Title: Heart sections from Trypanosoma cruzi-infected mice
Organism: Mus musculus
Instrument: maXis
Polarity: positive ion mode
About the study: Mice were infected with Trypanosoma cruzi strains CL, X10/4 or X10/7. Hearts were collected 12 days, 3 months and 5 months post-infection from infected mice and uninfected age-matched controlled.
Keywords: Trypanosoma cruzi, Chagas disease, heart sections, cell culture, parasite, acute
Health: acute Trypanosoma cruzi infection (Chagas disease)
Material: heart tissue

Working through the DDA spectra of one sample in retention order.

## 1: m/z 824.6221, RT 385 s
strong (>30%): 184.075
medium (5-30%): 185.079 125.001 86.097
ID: The ion is C47H87NO8P+. Estimated probability 0.99.
Annotated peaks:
  m/z 86.097 C5H12N+

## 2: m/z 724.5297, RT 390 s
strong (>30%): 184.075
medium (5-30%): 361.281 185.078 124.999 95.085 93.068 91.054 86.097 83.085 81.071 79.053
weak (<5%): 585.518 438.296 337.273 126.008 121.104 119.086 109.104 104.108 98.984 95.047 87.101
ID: The ion is C41H75NO7P+. Estimated probability 0.92.
Annotated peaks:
  m/z 119.086 C9H11+
  m/z 104.108 C5H14NO+
  m/z 95.085 C7H11+
  m/z 91.054 C7H7+
  m/z 86.097 C5H12N+
  m/z 83.085 C6H11+
  m/z 81.071 C6H9+
  m/z 79.053 C6H7+

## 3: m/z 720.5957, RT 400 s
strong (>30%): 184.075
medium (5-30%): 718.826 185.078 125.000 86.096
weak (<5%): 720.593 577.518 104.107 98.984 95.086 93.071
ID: The ion is C40H83NO7P+. Estimated probability 1.00.
Annotated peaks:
  m/z 720.593 C40H83NO7P+ (precursor)
  m/z 86.096 C5H12N+

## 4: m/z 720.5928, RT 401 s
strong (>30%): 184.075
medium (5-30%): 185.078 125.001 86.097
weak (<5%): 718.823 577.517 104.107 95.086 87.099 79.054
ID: Level 3: PC O-32:0 | C40H82NO7P | [M+H]+.
Annotated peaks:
  m/z 86.097 C5H12N+

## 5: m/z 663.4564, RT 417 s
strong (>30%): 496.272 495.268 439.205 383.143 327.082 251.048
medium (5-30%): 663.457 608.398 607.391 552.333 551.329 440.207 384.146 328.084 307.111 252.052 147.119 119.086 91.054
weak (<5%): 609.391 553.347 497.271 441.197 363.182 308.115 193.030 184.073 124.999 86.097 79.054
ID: [M+H]+ of C42H63O4P. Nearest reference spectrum Tris(2,4-di-tert-butylphenyl)phosphate, CC(C)(C)c1ccc(OP(=O)(Oc2ccc(C(C)(C)C)cc2C(C)(C)C)Oc2ccc(C(C)(C)C)cc2C(C)(C)C)c(C(C)(C)C)c1; the fit is partial, so an isomer is as likely.
Annotated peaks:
  m/z 663.457 C42H64O4P+ (precursor)
  m/z 607.391 C38H56O4P+ loss of C4H8
  m/z 551.329 C34H48O4P+
  m/z 495.268 C30H40O4P+
  m/z 439.205 C26H32O4P+
  m/z 383.143 C22H24O4P+

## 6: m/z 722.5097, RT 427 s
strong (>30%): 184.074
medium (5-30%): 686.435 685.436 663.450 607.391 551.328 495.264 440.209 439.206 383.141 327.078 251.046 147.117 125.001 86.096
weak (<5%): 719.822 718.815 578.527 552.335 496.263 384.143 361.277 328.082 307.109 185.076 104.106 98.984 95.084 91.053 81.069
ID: The ion is C39H74NNaO7P+. Likely class: Glycerophospholipids. Another ion of the same compound would help confirm this. Estimated probability 0.93.
Annotated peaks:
  m/z 147.117 C11H15+
  m/z 86.096 C5H12N+

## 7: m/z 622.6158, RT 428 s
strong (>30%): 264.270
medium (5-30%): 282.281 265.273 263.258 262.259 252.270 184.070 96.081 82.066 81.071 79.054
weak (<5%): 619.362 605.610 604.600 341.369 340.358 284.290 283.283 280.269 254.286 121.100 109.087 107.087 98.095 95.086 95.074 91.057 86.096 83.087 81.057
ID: Lipid: Cer 18:1;O2/22:0 (C40H79NO3, [M+H]+).
Annotated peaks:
  m/z 282.281 C18H36NO+
  m/z 264.270 C18H34N+
  m/z 252.270 C17H34N+
  m/z 96.081 C6H10N+
  m/z 95.086 C7H11+
  m/z 83.087 C6H11+
  m/z 82.066 C5H8N+
  m/z 81.071 C6H9+
  m/z 79.054 C6H7+

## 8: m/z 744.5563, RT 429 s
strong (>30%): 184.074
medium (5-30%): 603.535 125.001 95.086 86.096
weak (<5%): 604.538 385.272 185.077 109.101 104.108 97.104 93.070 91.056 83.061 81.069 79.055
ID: The ion is C41H79NO8P+. Estimated probability 0.99.
Annotated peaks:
  m/z 603.535 C39H71O4+
  m/z 95.086 C7H11+
  m/z 86.096 C5H12N+
  m/z 81.069 C6H9+
  m/z 79.055 C6H7+

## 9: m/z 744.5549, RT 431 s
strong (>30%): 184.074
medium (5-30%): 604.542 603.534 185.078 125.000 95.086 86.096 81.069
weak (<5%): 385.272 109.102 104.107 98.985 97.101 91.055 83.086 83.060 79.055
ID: The ion is C41H79NO8P+. Estimated probability 0.99.
Annotated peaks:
  m/z 604.542 C35H75NO4P+
  m/z 603.534 C39H71O4+
  m/z 95.086 C7H11+
  m/z 86.096 C5H12N+
  m/z 81.069 C6H9+

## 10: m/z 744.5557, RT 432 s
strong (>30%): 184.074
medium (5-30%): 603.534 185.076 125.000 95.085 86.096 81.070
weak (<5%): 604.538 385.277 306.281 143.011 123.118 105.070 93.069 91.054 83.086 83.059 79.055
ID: The ion is C41H79NO8P+. Estimated probability 0.99.
Annotated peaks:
  m/z 603.534 C39H71O4+
  m/z 95.085 C7H11+
  m/z 86.096 C5H12N+
  m/z 81.070 C6H9+

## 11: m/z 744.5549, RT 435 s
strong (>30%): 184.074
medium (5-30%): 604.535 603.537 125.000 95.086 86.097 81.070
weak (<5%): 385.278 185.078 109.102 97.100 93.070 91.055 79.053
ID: The ion is C41H79NO8P+. Estimated probability 0.99.
Annotated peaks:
  m/z 603.537 C39H71O4+
  m/z 95.086 C7H11+
  m/z 86.097 C5H12N+
  m/z 81.070 C6H9+

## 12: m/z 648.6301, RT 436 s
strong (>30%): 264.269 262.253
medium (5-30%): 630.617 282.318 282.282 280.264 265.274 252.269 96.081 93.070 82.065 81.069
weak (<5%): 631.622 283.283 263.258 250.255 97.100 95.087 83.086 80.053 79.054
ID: Cer 42:2;O2, C42H81NO3, [M+H]+; ceramide by its class-specific fragments.
Annotated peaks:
  m/z 630.617 C42H80NO2+ loss of H2O
  m/z 282.318 C19H40N+
  m/z 282.282 C18H36NO+
  m/z 280.264 C18H34NO+
  m/z 264.269 C18H34N+
  m/z 262.253 C18H32N+
  m/z 252.269 C17H34N+
  m/z 96.081 C6H10N+
  m/z 95.087 C7H11+
  m/z 93.070 C7H9+
  m/z 83.086 C6H11+
  m/z 82.065 C5H8N+
  m/z 81.069 C6H9+
  m/z 79.054 C6H7+

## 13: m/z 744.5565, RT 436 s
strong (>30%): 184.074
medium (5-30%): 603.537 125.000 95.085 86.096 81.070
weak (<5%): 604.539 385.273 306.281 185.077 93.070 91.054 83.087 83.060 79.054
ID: The ion is C41H79NO8P+. Likely class: Glycerophospholipids. Estimated probability 0.99.
Annotated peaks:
  m/z 603.537 C39H71O4+
  m/z 95.085 C7H11+
  m/z 86.096 C5H12N+
  m/z 81.070 C6H9+

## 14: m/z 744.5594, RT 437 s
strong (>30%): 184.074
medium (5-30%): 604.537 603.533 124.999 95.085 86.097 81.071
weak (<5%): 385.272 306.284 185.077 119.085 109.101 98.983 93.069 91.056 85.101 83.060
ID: The ion is C41H79NO8P+. Estimated probability 0.99.
Annotated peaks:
  m/z 603.533 C39H71O4+
  m/z 95.085 C7H11+
  m/z 86.097 C5H12N+
  m/z 81.071 C6H9+

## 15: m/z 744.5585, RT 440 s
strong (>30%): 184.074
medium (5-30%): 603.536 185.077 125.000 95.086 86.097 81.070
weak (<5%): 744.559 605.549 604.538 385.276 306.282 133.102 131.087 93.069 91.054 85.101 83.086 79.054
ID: The ion is C41H79NO8P+. Likely class: Glycerophospholipids. Estimated probability 0.99.
Annotated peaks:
  m/z 744.559 C41H79NO8P+ (precursor)
  m/z 603.536 C39H71O4+
  m/z 95.086 C7H11+
  m/z 93.069 C7H9+
  m/z 86.097 C5H12N+
  m/z 81.070 C6H9+
  m/z 79.054 C6H7+

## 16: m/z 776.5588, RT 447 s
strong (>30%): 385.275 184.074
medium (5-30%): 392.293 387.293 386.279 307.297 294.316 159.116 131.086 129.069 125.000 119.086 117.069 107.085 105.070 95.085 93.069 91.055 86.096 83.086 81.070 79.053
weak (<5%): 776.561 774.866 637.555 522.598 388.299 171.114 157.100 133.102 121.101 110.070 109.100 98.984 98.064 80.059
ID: The ion is C45H79NO7P+. Estimated probability 0.98.
Annotated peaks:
  m/z 776.561 C45H79NO7P+ (precursor)
  m/z 294.316 C20H40N+
  m/z 159.116 C12H15+
  m/z 133.102 C10H13+
  m/z 131.086 C10H11+
  m/z 121.101 C9H13+
  m/z 119.086 C9H11+
  m/z 117.069 C9H9+
  m/z 109.100 C8H13+
  m/z 107.085 C8H11+
  m/z 105.070 C8H9+
  m/z 95.085 C7H11+
  m/z 93.069 C7H9+
  m/z 91.055 C7H7+
  m/z 86.096 C5H12N+
  m/z 83.086 C6H11+
  m/z 81.070 C6H9+
  m/z 79.053 C6H7+

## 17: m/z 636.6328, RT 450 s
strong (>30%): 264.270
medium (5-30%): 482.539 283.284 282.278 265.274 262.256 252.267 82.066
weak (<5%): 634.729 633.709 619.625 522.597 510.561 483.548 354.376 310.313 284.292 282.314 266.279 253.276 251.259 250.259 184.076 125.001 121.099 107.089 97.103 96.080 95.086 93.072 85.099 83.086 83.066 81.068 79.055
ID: ceramide; Cer 18:1;O2/23:0; C41H81NO3; [M+H]+.
Annotated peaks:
  m/z 282.278 C18H36NO+
  m/z 264.270 C18H34N+
  m/z 262.256 C18H32N+
  m/z 252.267 C17H34N+
  m/z 96.080 C6H10N+
  m/z 82.066 C5H8N+

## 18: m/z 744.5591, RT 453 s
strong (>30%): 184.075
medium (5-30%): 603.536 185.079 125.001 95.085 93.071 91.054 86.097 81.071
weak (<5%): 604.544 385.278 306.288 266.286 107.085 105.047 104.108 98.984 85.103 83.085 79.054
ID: The ion is C41H79NO8P+. Likely class: Glycerophospholipids. Estimated probability 0.99.
Annotated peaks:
  m/z 603.536 C39H71O4+
  m/z 95.085 C7H11+
  m/z 93.071 C7H9+
  m/z 91.054 C7H7+
  m/z 86.097 C5H12N+
  m/z 81.071 C6H9+
